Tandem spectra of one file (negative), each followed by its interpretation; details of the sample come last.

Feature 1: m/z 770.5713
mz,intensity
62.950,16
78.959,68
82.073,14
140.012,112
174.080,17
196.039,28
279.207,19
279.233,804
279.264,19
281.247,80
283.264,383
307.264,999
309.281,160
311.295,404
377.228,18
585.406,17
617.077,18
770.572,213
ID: Level 3: PE 38:2 | C43H82NO8P | [M-H]-. Only the total of carbons and double bonds is known. Eluted at 1223 s. CE 30.
Annotated peaks: 770.572 precursor | 311.295 C20H39O2- | 307.264 C20H35O2- | 283.264 C18H35O2- | 279.233 C18H31O2- | 140.012 C2H7NO4P- | 78.959 O3P-

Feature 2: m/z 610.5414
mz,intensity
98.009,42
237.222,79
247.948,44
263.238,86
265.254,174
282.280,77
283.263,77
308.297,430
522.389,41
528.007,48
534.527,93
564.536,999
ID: Composition C37H72NO5-; not identified further. Likely class: Sphingolipids. Estimated probability 1.00. Eluted at 1225 s. CE 30.
Annotated peaks: 564.536 C36H70NO3- | 534.527 C35H68NO2- | 308.297 C20H38NO- | 283.263 C18H35O2- | 282.280 C18H36NO- | 265.254 C18H33O- | 263.238 C18H31O- | 237.222 C16H29O-

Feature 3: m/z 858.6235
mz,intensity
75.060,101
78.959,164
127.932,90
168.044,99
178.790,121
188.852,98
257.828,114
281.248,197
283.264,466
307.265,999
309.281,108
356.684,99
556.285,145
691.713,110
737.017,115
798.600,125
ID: Level 3: PC 18:0_20:2 | C46H88NO8P | [M+HCOO]-. Eluted at 1226 s. CE 30.
Annotated peaks: 798.600 C45H85NO8P- | 309.281 C20H37O2- | 307.265 C20H35O2- | 283.264 C18H35O2- | 281.248 C18H33O2- | 168.044 C4H11NO4P- | 78.959 O3P-

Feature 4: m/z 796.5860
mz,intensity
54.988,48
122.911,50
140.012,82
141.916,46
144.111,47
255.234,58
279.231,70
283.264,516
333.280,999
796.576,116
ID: Lipid: PE 18:0_22:3 (C45H84NO8P, [M-H]-). Double-bond positions are not determined. Eluted at 1228 s. CE 30.
Annotated peaks: 333.280 C22H37O2- | 283.264 C18H35O2- | 255.234 C16H31O2- | 140.012 C2H7NO4P-

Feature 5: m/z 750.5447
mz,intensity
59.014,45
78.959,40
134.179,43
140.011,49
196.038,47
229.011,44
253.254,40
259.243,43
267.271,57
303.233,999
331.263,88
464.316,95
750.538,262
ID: Likely formula C43H78NO7P ([M-H]-, ion C43H77NO7P-). Likely class: Glycerophospholipids. Estimated probability 0.98. Eluted at 1231 s. CE 30.
Annotated peaks: 750.538 precursor | 464.316 C23H47NO6P- | 303.233 C20H31O2- | 259.243 C19H31- | 196.038 C5H11NO5P- | 140.011 C2H7NO4P- | 59.014 C2H3O2-

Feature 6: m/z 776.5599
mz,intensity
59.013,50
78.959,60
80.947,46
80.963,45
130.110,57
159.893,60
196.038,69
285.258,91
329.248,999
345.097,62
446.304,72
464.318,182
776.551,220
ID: Likely formula C45H80NO7P ([M-H]-, ion C45H79NO7P-). Likely class: Glycerophospholipids. Estimated probability 0.98. Eluted at 1233 s. CE 30.
Annotated peaks: 776.551 precursor | 446.304 C23H45NO5P- | 329.248 C22H33O2- | 285.258 C21H33- | 196.038 C5H11NO5P- | 78.959 O3P- | 59.013 C2H3O2-

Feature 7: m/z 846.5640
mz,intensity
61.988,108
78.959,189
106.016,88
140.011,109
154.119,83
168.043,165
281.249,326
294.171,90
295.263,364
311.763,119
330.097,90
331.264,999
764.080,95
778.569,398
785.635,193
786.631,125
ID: Composition C46H82NNaO9P-; not identified further. Likely class: Glycerophospholipids. Another ion of the same compound would help confirm this. Estimated probability 0.94. Eluted at 1235 s. CE 30.
Annotated peaks: 331.264 C22H35O2- | 330.097 C17H16NO6- | 294.171 C16H24NO4- | 281.249 C18H33O2- | 78.959 O3P-

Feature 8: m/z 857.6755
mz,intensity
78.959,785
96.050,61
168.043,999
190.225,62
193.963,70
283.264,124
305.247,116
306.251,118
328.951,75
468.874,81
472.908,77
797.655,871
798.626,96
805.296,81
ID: sphingomyelin; SM 42:2;O2; C47H93N2O6P; [M+HCOO]-. Only the total of carbons and double bonds is known. Eluted at 1235 s. CE 30.
Annotated peaks: 797.655 C46H90N2O6P- | 283.264 C18H35O2- | 168.043 C4H11NO4P- | 78.959 O3P-

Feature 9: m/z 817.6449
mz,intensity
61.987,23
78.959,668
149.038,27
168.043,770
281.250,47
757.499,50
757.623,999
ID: Level 3: SM 39:1;O2 | C44H89N2O6P | [M+HCOO]-. Sum composition; the individual chains are not resolved. Eluted at 1236 s. CE 30.
Annotated peaks: 757.623 C43H86N2O6P- | 168.043 C4H11NO4P- | 78.959 O3P-

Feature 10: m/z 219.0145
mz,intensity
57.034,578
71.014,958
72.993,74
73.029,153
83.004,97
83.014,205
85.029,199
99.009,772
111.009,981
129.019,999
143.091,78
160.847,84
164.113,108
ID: Composition C7H7O8-; not identified further. Estimated probability 0.99. Eluted at 1237 s. CE 30.
Annotated peaks: 129.019 C5H5O4- | 111.009 C5H3O3- | 99.009 C4H3O3- | 85.029 C4H5O2- | 83.014 C4H3O2- | 73.029 C3H5O2- | 72.993 C2HO3- | 71.014 C3H3O2- | 57.034 C3H5O-

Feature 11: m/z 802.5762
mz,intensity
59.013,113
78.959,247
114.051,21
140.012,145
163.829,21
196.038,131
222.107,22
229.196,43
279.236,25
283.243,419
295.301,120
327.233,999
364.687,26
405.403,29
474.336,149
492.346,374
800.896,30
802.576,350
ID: Likely formula C47H82NO7P ([M-H]-, ion C47H81NO7P-). Likely class: Glycerophospholipids. Estimated probability 0.99. Eluted at 1237 s. CE 30.
Annotated peaks: 802.576 precursor | 492.346 C25H51NO6P- | 474.336 C25H49NO5P- | 327.233 C22H31O2- | 295.301 C20H39O- | 283.243 C21H31- | 229.196 C17H25- | 196.038 C5H11NO5P- | 140.012 C2H7NO4P- | 78.959 O3P- | 59.013 C2H3O2-

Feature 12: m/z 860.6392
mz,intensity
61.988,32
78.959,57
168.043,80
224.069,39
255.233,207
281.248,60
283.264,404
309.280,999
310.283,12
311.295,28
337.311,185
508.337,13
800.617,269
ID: Fragments are those of a phosphatidylcholine. Mass fits PC 38:1, C46H90NO8P, as [M+HCOO]-. Only the total of carbons and double bonds is known. Eluted at 1237 s. CE 30.
Annotated peaks: 800.617 C45H87NO8P- | 337.311 C22H41O2- | 309.280 C20H37O2- | 283.264 C18H35O2- | 281.248 C18H33O2- | 255.233 C16H31O2- | 168.043 C4H11NO4P- | 78.959 O3P-

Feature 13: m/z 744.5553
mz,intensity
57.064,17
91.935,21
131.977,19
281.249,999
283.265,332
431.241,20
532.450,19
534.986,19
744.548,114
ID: Likely formula C41H80NO8P ([M-H]-, ion C41H79NO8P-). Likely class: Glycerophospholipids. Estimated probability 0.98. Eluted at 1238 s. CE 30.
Annotated peaks: 744.548 precursor | 283.265 C18H35O2- | 281.249 C18H33O2-

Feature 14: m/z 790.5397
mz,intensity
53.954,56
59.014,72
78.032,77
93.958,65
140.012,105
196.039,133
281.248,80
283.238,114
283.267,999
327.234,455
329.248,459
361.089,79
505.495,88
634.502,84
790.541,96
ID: [M-H]- of PE 18:1_22:5, C45H78NO8P (rule-based lipid annotation). Chain lengths come from the fragments; sn-positions and double-bond positions are open. Eluted at 1238 s. CE 30.
Annotated peaks: 790.541 precursor | 329.248 C22H33O2- | 281.248 C18H33O2- | 196.039 C5H11NO5P- | 140.012 C2H7NO4P- | 59.014 C2H3O2-

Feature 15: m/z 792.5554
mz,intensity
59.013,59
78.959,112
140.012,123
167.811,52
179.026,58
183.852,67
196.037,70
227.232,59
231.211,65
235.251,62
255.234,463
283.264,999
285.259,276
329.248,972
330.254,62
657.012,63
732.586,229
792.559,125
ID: Level 3: PE 18:0_22:5 | C45H80NO8P | [M-H]-. Eluted at 1239 s. CE 30.
Annotated peaks: 792.559 precursor | 329.248 C22H33O2- | 285.259 C21H33- | 283.264 C18H35O2- | 231.211 C17H27- | 140.012 C2H7NO4P- | 78.959 O3P- | 59.013 C2H3O2-

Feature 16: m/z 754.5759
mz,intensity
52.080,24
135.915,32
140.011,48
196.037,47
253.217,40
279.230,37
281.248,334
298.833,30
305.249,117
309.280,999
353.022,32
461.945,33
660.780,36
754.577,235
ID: Composition C43H81NO7P-; not identified further. Estimated probability 0.99. Eluted at 1241 s. CE 30.
Annotated peaks: 754.577 precursor | 309.280 C20H37O2- | 305.249 C20H33O2- | 281.248 C18H33O2- | 253.217 C16H29O2- | 196.037 C5H11NO5P- | 140.011 C2H7NO4P-

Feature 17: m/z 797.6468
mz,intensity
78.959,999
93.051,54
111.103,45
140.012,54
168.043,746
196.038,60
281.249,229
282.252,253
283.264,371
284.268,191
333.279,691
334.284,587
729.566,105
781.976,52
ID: Unassigned. Eluted at 1242 s. CE 30.

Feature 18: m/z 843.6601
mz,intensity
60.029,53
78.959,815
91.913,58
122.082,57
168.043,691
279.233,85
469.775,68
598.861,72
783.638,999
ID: Level 3: SM 41:2;O2 | C46H91N2O6P | [M+HCOO]-. Eluted at 1243 s. CE 30.
Annotated peaks: 783.638 C45H88N2O6P- | 279.233 C18H31O2- | 168.043 C4H11NO4P- | 122.082 C4H12NO3- | 78.959 O3P-

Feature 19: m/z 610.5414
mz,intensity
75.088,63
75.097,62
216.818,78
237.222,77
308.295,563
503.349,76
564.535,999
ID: Composition C37H72NO5-; not identified further. Likely class: Sphingolipids. Estimated probability 1.00. Eluted at 1247 s. CE 30.
Annotated peaks: 564.535 C36H70NO3- | 308.295 C20H38NO- | 237.222 C16H29O-

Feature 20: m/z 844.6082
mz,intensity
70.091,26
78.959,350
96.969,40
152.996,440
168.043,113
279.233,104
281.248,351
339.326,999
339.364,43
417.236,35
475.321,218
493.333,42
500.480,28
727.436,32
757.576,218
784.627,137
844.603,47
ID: Head-group and chain ions give phosphatidylserine: PS 18:1_22:0, C46H88NO10P, [M-H]-. Double-bond positions are not determined. Eluted at 1247 s. CE 30.
Annotated peaks: 844.603 precursor | 757.576 C43H82O8P- | 475.321 C25H48O6P- | 339.326 C22H43O2- | 281.248 C18H33O2- | 279.233 C18H31O2- | 168.043 C4H11NO4P- | 152.996 C3H6O5P- | 78.959 O3P-

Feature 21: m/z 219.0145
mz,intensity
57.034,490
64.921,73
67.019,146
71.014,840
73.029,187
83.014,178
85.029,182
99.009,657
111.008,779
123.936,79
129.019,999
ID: Composition C7H7O8-; not identified further. Estimated probability 0.99. Eluted at 1248 s. CE 30.
Annotated peaks: 129.019 C5H5O4- | 111.008 C5H3O3- | 99.009 C4H3O3- | 85.029 C4H5O2- | 83.014 C4H3O2- | 73.029 C3H5O2- | 71.014 C3H3O2- | 67.019 C4H3O- | 57.034 C3H5O-

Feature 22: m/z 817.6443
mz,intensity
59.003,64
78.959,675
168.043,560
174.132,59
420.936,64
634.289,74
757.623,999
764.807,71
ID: Lipid: SM 39:1;O2 (C44H89N2O6P, [M+HCOO]-). Only the total of carbons and double bonds is known. Eluted at 1248 s. CE 30.
Annotated peaks: 757.623 C43H86N2O6P- | 168.043 C4H11NO4P- | 78.959 O3P-

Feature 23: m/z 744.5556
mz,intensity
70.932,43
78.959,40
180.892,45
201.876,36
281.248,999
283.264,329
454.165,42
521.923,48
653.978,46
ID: Likely formula C41H80NO8P ([M-H]-, ion C41H79NO8P-). Likely class: Glycerophospholipids. Estimated probability 0.97. Eluted at 1248 s. CE 30.
Annotated peaks: 283.264 C18H35O2- | 281.248 C18H33O2- | 78.959 O3P-

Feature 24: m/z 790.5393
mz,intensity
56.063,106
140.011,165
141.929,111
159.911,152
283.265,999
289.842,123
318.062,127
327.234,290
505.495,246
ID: [M-H]- of PE 18:0_22:6, C45H78NO8P (rule-based lipid annotation). Chain lengths come from the fragments; sn-positions and double-bond positions are open. Eluted at 1248 s. CE 30.
Annotated peaks: 327.234 C22H31O2- | 140.011 C2H7NO4P-

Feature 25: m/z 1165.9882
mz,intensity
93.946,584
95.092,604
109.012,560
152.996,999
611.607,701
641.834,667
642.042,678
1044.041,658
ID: No confident match or formula. Eluted at 1249 s. CE 30.

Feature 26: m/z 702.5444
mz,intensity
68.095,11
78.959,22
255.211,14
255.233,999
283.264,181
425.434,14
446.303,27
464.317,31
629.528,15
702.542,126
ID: Composition C39H77NO7P-; not identified further. Likely class: Glycerophospholipids. Estimated probability 0.99. Eluted at 1249 s. CE 30.
Annotated peaks: 702.542 precursor | 283.264 C18H35O2- | 255.233 C16H31O2-

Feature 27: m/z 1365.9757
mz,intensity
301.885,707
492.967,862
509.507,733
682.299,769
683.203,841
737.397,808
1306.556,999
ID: Not annotated. Eluted at 1250 s. CE 30.

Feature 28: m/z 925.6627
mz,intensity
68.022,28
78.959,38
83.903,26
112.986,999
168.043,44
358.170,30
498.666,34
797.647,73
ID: Composition C49H95N2NaO10P-; not identified further. Another ion of the same compound would help confirm this. Estimated probability 0.97. Eluted at 1250 s. CE 30.
Annotated peaks: 112.986 C2H2NaO4-

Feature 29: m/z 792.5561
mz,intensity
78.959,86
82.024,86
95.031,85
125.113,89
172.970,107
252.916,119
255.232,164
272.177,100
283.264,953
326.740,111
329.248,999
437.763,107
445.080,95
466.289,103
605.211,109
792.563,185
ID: Not annotated. Eluted at 1250 s. CE 30.

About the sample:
Instrument: Thermo Q Exactive Orbitrap
Run type: pooled QC
Method: negative mode
Sample: treatment: Control Diet; material: Heart; chromatography: Reversed phase; Imtakt Cadenza CD-C18 (150 x 2.1mm, 3um); sample source: Heart
Dataset: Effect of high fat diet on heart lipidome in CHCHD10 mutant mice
